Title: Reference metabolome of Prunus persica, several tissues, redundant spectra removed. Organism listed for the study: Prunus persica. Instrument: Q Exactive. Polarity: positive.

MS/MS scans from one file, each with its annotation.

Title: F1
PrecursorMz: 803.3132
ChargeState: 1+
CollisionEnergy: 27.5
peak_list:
  69.0341: 29  # C4H5O+
  85.0290: 31  # C4H5O2+
  94.0656: 26  # C6H8N+
  108.0810: 56  # C7H10N+
  122.0600: 33  # C7H8NO+
  136.0756: 100  # C8H10NO+
  172.0389: 35  # C10H6NO2+
  190.0492: 24  # C10H8NO3+
  204.0651: 39  # C11H10NO3+
  225.1022: 28  # C14H13N2O+
  227.1173: 37  # C14H15N2O+
  253.0968: 24  # C15H13N2O2+
  267.1132: 21  # C16H15N2O2+
  269.1284: 33  # C16H17N2O2+
  271.1077: 39  # C15H15N2O3+
  279.1120: 27
  287.1385: 20  # C16H19N2O3+
  307.1073: 23  # C18H15N2O3+
  323.1017: 36
  341.1133: 27  # C18H17N2O5+
  355.1284: 28  # C19H19N2O5+
  488.1803: 34  # C24H28N2O9+•
  517.1801: 23
  593.2372: 26
  609.2330: 84
  641.2590: 49
  650.2337: 76  # C33H36N3O11+
  771.2855: 99  # C40H43N4O12+ (loss of CH4O)
Ion C41H47N4O13+, likely [M+H]+ of C41H46N4O13; structure open.

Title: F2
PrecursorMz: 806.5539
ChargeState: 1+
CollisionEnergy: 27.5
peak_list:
  60.0815: 8  # C3H10N+
  71.0735: 4
  86.0969: 44  # C5H12N+
  92.0899: 4
  98.9844: 4
  104.1071: 3
  124.9998: 33  # C2H6O4P+
  184.0731: 100  # C5H15NO4P+
  650.4350: 2
  770.5237: 2
  788.5298: 3
  806.5527: 8  # precursor
Ion formula C42H81NO11P+; adduct and structure open.

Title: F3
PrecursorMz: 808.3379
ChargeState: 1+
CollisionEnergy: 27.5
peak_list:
  79.0547: 6  # C6H7+
  85.0288: 3
  91.0545: 4  # C7H7+
  95.0495: 3
  103.0544: 10  # C8H7+
  105.0336: 8  # C7H5O+
  105.0700: 25  # C8H9+
  107.0493: 5  # C7H7O+
  115.0542: 4
  118.0414: 4
  131.0489: 8  # C9H7O+
  133.0646: 21  # C9H9O+
  135.0801: 3
  137.0594: 9  # C8H9O2+
  145.0645: 3
  148.0516: 6
  150.0674: 8
  161.0595: 4
  163.0750: 9  # C10H11O2+
  165.0906: 18  # C10H13O2+
  167.0699: 22  # C9H11O3+
  173.0591: 4  # C11H9O2+
  181.0491: 24  # C9H9O4+
  191.0698: 23  # C11H11O3+
  193.0855: 100  # C11H13O3+
  197.0441: 6  # C9H9O5+
  263.0913: 3
  417.1533: 6  # C22H25O8+
Ion C39H54NO17+, likely [M+NH4]+ of C39H50O17; structure open. Likely class: Lignan glycosides.

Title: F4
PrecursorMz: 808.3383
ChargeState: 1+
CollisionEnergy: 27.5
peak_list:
  79.0547: 7  # C6H7+
  85.0288: 3
  91.0545: 4  # C7H7+
  95.0494: 3
  103.0544: 10  # C8H7+
  105.0701: 26  # C8H9+
  107.0494: 6  # C7H7O+
  115.0543: 4  # C9H7+
  117.0699: 4
  118.0414: 4
  131.0490: 8  # C9H7O+
  133.0647: 24  # C9H9O+
  135.0802: 3
  137.0595: 11  # C8H9O2+
  145.0648: 5  # C10H9O+
  148.0517: 6
  150.0673: 7
  161.0594: 5  # C10H9O2+
  163.0751: 9  # C10H11O2+
  165.0908: 18  # C10H13O2+
  167.0700: 23  # C9H11O3+
  173.0594: 5  # C11H9O2+
  181.0492: 27  # C9H9O4+
  191.0700: 24  # C11H11O3+
  193.0857: 100  # C11H13O3+
  205.0854: 3
  263.0912: 4  # C14H15O5+
  417.1532: 7
Ion C39H54NO17+, likely [M+NH4]+ of C39H50O17; structure open.

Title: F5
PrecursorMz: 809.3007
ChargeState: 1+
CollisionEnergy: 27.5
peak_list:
  65.0393: 2
  79.0548: 2
  85.0290: 2
  91.0546: 5  # C7H7+
  95.0495: 2
  115.0544: 5  # C9H7+
  117.0700: 10  # C9H9+
  119.0492: 5  # C8H7O+
  123.0441: 8  # C7H7O2+
  124.0519: 3
  137.0596: 7  # C8H9O2+
  145.0647: 17  # C10H9O+
  147.0439: 5  # C9H7O2+
  151.0389: 2
  152.0463: 2
  155.0600: 5
  167.0700: 100  # C9H11O3+
  171.0648: 3
  173.0595: 23  # C11H9O2+
  181.0493: 37  # C9H9O4+
  205.0856: 6  # C12H13O3+
  233.0805: 4  # C13H13O4+
  235.0963: 4
  357.1323: 3
  385.1278: 8  # C21H21O7+
  387.1421: 3
  417.1541: 4
  613.2271: 52  # C32H37O12+
Ion C42H49O16+, likely [M+H]+ of C42H48O16; structure open.
